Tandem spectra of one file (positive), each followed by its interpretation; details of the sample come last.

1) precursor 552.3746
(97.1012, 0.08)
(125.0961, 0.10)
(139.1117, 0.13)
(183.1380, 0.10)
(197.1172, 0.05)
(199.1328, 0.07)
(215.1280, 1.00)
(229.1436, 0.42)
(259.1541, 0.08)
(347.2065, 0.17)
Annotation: Likely formula C27H50O10 ([M+NH4]+, ion C27H54NO10+). Eluted at 10.0 min.
Annotated peaks: 347.2065 = C17H31O7+; 259.1541 = C13H23O5+; 229.1436 = C12H21O4+; 215.1280 = C11H19O4+; 199.1328 = C11H19O3+; 197.1172 = C11H17O3+; 183.1380 = C11H19O2+; 139.1117 = C9H15O+; 125.0961 = C8H13O+; 97.1012 = C7H13+

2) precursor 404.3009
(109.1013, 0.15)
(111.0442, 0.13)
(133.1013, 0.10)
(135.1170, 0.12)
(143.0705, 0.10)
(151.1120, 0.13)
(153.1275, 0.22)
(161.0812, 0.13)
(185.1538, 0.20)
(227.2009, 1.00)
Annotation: Likely formula C21H38O6 ([M+NH4]+, ion C21H42NO6+). Likely class: Fatty Acyls. Eluted at 11.0 min.
Annotated peaks: 227.2009 = C14H27O2+; 185.1538 = C11H21O2+; 161.0812 = C7H13O4+; 153.1275 = C10H17O+; 151.1120 = C10H15O+; 143.0705 = C7H11O3+; 135.1170 = C10H15+; 111.0442 = C6H7O2+; 109.1013 = C8H13+

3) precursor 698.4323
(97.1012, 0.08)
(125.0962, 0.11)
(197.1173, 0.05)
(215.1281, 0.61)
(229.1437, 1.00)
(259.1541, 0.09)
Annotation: Likely formula C33H60O14 ([M+NH4]+, ion C33H64NO14+). Eluted at 9.8 min.
Annotated peaks: 259.1541 = C13H23O5+; 229.1437 = C12H21O4+; 215.1281 = C11H19O4+; 197.1173 = C11H17O3+; 125.0962 = C8H13O+; 97.1012 = C7H13+
Candidates for C33H60O14 [M+NH4]+, with the chance of each: O=C(O)CCCCCCCCC(=O)OCCOCCOCCOCCOCCOCCOCCOC(=O)CCCCCCCC(=O)O (in silico) (21%); none of these (79%)

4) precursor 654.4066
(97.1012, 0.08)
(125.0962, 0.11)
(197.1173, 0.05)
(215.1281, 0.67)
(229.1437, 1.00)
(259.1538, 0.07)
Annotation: Likely formula C31H56O13 ([M+NH4]+, ion C31H60NO13+). Likely class: Carboxylic acids and derivatives. Eluted at 9.8 min.
Annotated peaks: 259.1538 = C13H23O5+; 229.1437 = C12H21O4+; 215.1281 = C11H19O4+; 197.1173 = C11H17O3+; 125.0962 = C8H13O+; 97.1012 = C7H13+
Candidates for C31H56O13 [M+NH4]+, with the chance of each: O=C(O)CCCCCCCCC(=O)OCCOCCOCCOCCOCCOCCOC(=O)CCCCCCCC(=O)O (in silico) (22%); none of these (78%)

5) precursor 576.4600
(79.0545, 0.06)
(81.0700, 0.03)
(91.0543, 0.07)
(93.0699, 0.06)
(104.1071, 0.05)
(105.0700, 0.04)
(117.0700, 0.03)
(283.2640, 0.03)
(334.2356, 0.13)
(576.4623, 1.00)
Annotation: Likely formula C33H63NO5 ([M+Na]+, ion C33H63NNaO5+). Likely class: Carboxylic acids and derivatives. Eluted at 13.0 min.
Annotated peaks: 576.4623 = C33H63NNaO5+ precursor; 334.2356 = C18H33NNaO3+; 283.2640 = C18H35O2+; 117.0700 = C9H9+; 105.0700 = C8H9+; 104.1071 = C5H14NO+; 93.0699 = C7H9+; 91.0543 = C7H7+; 81.0700 = C6H9+; 79.0545 = C6H7+
Candidates for C33H63NO5 [M+Na]+, with the chance of each: NAGly 15:0/16:0, CCCCCCCCCCCCCCC(=O)OC(CCCCCCCC)CCCCCCC(=O)NCC(=O)O (10%); Topostin B-553, CCCCCCCCCCCCCC(CC(=O)NCC(=O)O)OC(=O)CCCCCCCCCCCC(C)C (6%); none of these (84%)

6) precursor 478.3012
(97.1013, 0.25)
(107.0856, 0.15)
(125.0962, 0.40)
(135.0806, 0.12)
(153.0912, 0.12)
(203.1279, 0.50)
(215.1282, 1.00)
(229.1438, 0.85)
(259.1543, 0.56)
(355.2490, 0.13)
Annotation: Likely formula C23H40O9 ([M+NH4]+, ion C23H44NO9+). Likely class: Carboxylic acids and derivatives. Eluted at 9.9 min.
Annotated peaks: 355.2490 = C20H35O5+; 259.1543 = C13H23O5+; 229.1438 = C12H21O4+; 215.1282 = C11H19O4+; 203.1279 = C10H19O4+; 153.0912 = C9H13O2+; 135.0806 = C9H11O+; 125.0962 = C8H13O+; 107.0856 = C8H11+; 97.1013 = C7H13+

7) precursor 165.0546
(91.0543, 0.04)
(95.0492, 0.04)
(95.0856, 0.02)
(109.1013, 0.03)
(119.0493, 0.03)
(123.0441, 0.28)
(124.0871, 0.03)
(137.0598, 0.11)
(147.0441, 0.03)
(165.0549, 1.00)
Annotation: Composition C9H9O3+; not identified further. Eluted at 10.4 min.
Annotated peaks: 165.0549 = C9H9O3+ precursor; 147.0441 = C9H7O2+ (H2O lost); 137.0598 = C8H9O2+ (CO lost); 123.0441 = C7H7O2+ (C2H2O lost); 119.0493 = C8H7O+ (CH2O2 lost); 95.0492 = C6H7O+ (C3H2O2 lost); 91.0543 = C7H7+ (C2H2O3 lost)

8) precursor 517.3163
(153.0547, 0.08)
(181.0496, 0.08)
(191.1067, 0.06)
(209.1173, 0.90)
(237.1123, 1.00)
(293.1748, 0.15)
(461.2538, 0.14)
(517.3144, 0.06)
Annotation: Composition C30H45O7+; not identified further. Eluted at 11.1 min.
Annotated peaks: 517.3144 = C30H45O7+ precursor; 461.2538 = C26H37O7+ (C4H8 lost); 293.1748 = C17H25O4+; 237.1123 = C13H17O4+; 209.1173 = C12H17O3+; 191.1067 = C12H15O2+; 181.0496 = C9H9O4+; 153.0547 = C8H9O3+

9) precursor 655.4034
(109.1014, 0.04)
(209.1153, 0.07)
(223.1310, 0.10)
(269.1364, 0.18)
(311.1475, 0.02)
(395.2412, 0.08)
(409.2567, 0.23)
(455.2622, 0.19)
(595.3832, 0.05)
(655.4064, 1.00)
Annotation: Likely formula C33H60O11 ([M+Na]+, ion C33H60NaO11+). Likely class: Fatty Acyls. Eluted at 10.9 min.
Annotated peaks: 655.4064 = C33H60NaO11+ precursor; 595.3832 = C31H56NaO9+ (C2H4O2 lost); 455.2622 = C22H40NaO8+; 409.2567 = C21H38NaO6+; 395.2412 = C20H36NaO6+; 311.1475 = C14H24NaO6+; 269.1364 = C12H22NaO5+; 223.1310 = C11H20NaO3+; 209.1153 = C10H18NaO3+; 109.1014 = C8H13+

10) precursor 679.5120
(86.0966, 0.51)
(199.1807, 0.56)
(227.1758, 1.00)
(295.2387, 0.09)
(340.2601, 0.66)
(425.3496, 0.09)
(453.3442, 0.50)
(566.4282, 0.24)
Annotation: Composition C36H67N6O6+; not identified further. Likely class: Carboxylic acids and derivatives. Eluted at 11.0 min.
Annotated peaks: 566.4282 = C30H56N5O5+; 453.3442 = C24H45N4O4+; 425.3496 = C23H45N4O3+; 340.2601 = C18H34N3O3+; 295.2387 = C17H31N2O2+; 227.1758 = C12H23N2O2+; 199.1807 = C11H23N2O+; 86.0966 = C5H12N+

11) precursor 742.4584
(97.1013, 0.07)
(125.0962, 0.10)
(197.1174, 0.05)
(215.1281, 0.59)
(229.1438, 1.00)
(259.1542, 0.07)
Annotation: Likely formula C35H64O15 ([M+NH4]+, ion C35H68NO15+). Likely class: Carboxylic acids and derivatives. Eluted at 9.7 min.
Annotated peaks: 259.1542 = C13H23O5+; 229.1438 = C12H21O4+; 215.1281 = C11H19O4+; 197.1174 = C11H17O3+; 125.0962 = C8H13O+; 97.1013 = C7H13+
Candidates for C35H64O15 [M+NH4]+, with the chance of each: O=C(O)CCCCCCCCC(=O)OCCOCCOCCOCCOCCOCCOCCOCCOC(=O)CCCCCCCC(=O)O (in silico) (13%); none of these (87%)

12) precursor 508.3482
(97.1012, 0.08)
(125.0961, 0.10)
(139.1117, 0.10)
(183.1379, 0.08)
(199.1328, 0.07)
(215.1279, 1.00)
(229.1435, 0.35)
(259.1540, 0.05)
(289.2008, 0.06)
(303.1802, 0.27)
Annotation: Likely formula C25H46O9 ([M+NH4]+, ion C25H50NO9+). Eluted at 10.0 min.
Annotated peaks: 303.1802 = C15H27O6+; 289.2008 = C15H29O5+; 259.1540 = C13H23O5+; 229.1435 = C12H21O4+; 215.1279 = C11H19O4+; 199.1328 = C11H19O3+; 183.1379 = C11H19O2+; 139.1117 = C9H15O+; 125.0961 = C8H13O+; 97.1012 = C7H13+

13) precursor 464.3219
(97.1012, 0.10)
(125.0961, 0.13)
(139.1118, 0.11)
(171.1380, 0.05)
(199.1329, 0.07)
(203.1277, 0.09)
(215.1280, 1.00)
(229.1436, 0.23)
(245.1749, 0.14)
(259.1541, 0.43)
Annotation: Likely formula C23H42O8 ([M+NH4]+, ion C23H46NO8+). Eluted at 10.1 min.
Annotated peaks: 259.1541 = C13H23O5+; 245.1749 = C13H25O4+; 229.1436 = C12H21O4+; 215.1280 = C11H19O4+; 203.1277 = C10H19O4+; 199.1329 = C11H19O3+; 171.1380 = C10H19O2+; 139.1118 = C9H15O+; 125.0961 = C8H13O+; 97.1012 = C7H13+

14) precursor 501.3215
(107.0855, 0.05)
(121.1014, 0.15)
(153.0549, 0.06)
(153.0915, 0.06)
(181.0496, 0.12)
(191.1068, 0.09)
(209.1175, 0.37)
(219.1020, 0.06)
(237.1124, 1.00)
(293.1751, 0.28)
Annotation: Composition C30H45O6+; not identified further. Eluted at 11.0 min.
Annotated peaks: 293.1751 = C17H25O4+; 237.1124 = C13H17O4+; 219.1020 = C13H15O3+; 209.1175 = C12H17O3+; 191.1068 = C12H15O2+; 181.0496 = C9H9O4+; 153.0915 = C9H13O2+; 153.0549 = C8H9O3+; 121.1014 = C9H13+; 107.0855 = C8H11+

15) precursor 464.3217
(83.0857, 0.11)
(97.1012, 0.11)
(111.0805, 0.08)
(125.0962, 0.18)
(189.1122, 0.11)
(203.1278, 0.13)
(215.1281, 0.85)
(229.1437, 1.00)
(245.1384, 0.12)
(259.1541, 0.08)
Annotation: Likely formula C23H42O8 ([M+NH4]+, ion C23H46NO8+). Eluted at 10.5 min.
Annotated peaks: 259.1541 = C13H23O5+; 245.1384 = C12H21O5+; 229.1437 = C12H21O4+; 215.1281 = C11H19O4+; 203.1278 = C10H19O4+; 189.1122 = C9H17O4+; 125.0962 = C8H13O+; 111.0805 = C7H11O+; 97.1012 = C7H13+; 83.0857 = C6H11+

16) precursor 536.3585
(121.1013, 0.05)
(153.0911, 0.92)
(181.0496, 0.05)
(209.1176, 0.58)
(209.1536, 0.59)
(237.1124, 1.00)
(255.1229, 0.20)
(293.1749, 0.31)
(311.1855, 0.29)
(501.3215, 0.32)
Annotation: Ion formula probably C30H50NO7+. Eluted at 11.0 min.
Annotated peaks: 501.3215 = C30H45O6+ (H2O + NH3 lost); 311.1855 = C17H27O5+; 293.1749 = C17H25O4+; 255.1229 = C13H19O5+; 237.1124 = C13H17O4+; 209.1536 = C13H21O2+; 209.1176 = C12H17O3+; 181.0496 = C9H9O4+; 153.0911 = C9H13O2+; 121.1013 = C9H13+

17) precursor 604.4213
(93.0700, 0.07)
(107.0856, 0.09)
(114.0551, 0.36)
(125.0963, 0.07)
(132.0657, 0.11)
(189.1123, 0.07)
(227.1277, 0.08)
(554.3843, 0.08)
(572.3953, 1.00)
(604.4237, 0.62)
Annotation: Composition C35H58NO7+; not identified further. Eluted at 9.6 min.
Annotated peaks: 604.4237 = C35H58NO7+ precursor; 572.3953 = C34H54NO6+ (CH4O lost); 554.3843 = C34H52NO5+ (CH6O2 lost); 227.1277 = C12H19O4+; 189.1123 = C9H17O4+; 132.0657 = C5H10NO3+; 125.0963 = C8H13O+; 114.0551 = C5H8NO2+; 107.0856 = C8H11+; 93.0700 = C7H9+

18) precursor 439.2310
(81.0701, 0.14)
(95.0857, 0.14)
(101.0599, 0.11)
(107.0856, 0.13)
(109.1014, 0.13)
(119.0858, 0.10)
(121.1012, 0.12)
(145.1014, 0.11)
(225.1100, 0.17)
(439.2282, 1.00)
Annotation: Likely formula C21H36O8 ([M+Na]+, ion C21H36NaO8+). Another ion of the same compound would help confirm this. Eluted at 9.9 min.
Annotated peaks: 439.2282 = C21H36NaO8+ precursor; 225.1100 = C10H18NaO4+; 145.1014 = C11H13+; 121.1012 = C9H13+; 119.0858 = C9H11+; 109.1014 = C8H13+; 107.0856 = C8H11+; 101.0599 = C5H9O2+; 95.0857 = C7H11+; 81.0701 = C6H9+

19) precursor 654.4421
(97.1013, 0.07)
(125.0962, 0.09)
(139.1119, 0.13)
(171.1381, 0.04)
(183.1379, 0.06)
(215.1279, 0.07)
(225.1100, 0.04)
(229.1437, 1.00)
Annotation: Likely formula C32H60O12 ([M+NH4]+, ion C32H64NO12+). Eluted at 10.5 min.
Annotated peaks: 229.1437 = C12H21O4+; 215.1279 = C11H19O4+; 183.1379 = C11H19O2+; 171.1381 = C10H19O2+; 139.1119 = C9H15O+; 125.0962 = C8H13O+; 97.1013 = C7H13+

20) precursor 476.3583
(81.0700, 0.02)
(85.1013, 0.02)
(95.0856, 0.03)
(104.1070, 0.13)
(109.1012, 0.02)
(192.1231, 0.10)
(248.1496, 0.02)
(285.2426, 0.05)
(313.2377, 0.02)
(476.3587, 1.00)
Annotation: Ion formula probably C25H50NO7+. Eluted at 10.5 min.
Annotated peaks: 476.3587 = C25H50NO7+ precursor; 313.2377 = C18H33O4+; 285.2426 = C17H33O3+; 248.1496 = C11H22NO5+; 192.1231 = C8H18NO4+; 109.1012 = C8H13+; 104.1070 = C5H14NO+; 95.0856 = C7H11+; 85.1013 = C6H13+; 81.0700 = C6H9+

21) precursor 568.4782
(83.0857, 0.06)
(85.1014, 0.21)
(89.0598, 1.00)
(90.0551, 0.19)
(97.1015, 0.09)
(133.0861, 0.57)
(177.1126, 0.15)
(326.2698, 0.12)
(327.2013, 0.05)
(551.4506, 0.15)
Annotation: Composition C30H66NO8+; not identified further. Likely class: Organooxygen compounds. Eluted at 11.9 min.
Annotated peaks: 551.4506 = C30H63O8+ (NH3 lost); 327.2013 = C14H31O8+; 97.1015 = C7H13+; 85.1014 = C6H13+; 83.0857 = C6H11+

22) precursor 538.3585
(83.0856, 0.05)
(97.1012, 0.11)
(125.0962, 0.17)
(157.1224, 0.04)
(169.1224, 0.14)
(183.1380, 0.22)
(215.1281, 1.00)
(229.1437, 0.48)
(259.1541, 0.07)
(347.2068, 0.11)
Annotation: Likely formula C26H48O10 ([M+NH4]+, ion C26H52NO10+). Eluted at 9.8 min.
Annotated peaks: 347.2068 = C17H31O7+; 259.1541 = C13H23O5+; 229.1437 = C12H21O4+; 215.1281 = C11H19O4+; 183.1380 = C11H19O2+; 169.1224 = C10H17O2+; 157.1224 = C9H17O2+; 125.0962 = C8H13O+; 97.1012 = C7H13+; 83.0856 = C6H11+

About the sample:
Source given for the study: environmental samples
Instrument: Q Exactive
Material: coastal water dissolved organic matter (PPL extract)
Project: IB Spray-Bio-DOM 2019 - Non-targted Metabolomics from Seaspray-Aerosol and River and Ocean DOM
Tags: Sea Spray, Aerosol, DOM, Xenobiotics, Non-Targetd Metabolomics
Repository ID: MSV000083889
